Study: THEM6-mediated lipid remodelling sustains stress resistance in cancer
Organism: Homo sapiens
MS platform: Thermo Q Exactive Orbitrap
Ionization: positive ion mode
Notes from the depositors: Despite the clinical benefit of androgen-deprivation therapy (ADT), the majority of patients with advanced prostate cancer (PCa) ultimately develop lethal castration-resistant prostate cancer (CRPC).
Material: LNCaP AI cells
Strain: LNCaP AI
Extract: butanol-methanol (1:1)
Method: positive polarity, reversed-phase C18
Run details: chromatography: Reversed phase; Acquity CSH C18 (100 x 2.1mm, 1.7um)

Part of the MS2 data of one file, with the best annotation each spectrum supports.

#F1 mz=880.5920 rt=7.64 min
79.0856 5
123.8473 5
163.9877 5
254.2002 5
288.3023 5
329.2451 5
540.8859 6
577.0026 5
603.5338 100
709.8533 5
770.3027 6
phosphatidylinositol; PI 36:2; C45H83O13P; [M+NH4]+. Only the total of carbons and double bonds is known.
Peak formulas, by exact mass: 603.5338: C39H71O4+

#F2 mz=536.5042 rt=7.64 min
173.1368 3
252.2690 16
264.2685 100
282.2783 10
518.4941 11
Fragments are those of a ceramide. Mass fits Cer 18:1;O2/16:1, C34H65NO3, as [M+H]+.
Peak formulas, by exact mass: 252.2690: C17H34N+ | 264.2685: C18H34N+ | 282.2783: C18H36NO+ | 518.4941: C34H64NO2+ (H2O lost)

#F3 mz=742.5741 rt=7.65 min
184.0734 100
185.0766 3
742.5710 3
Level 3: PC O-34:3 | C42H80NO7P | [M+H]+. Only the total of carbons and double bonds is known.
Peak formulas, by exact mass: 184.0734: C5H15NO4P+ | 742.5710: precursor
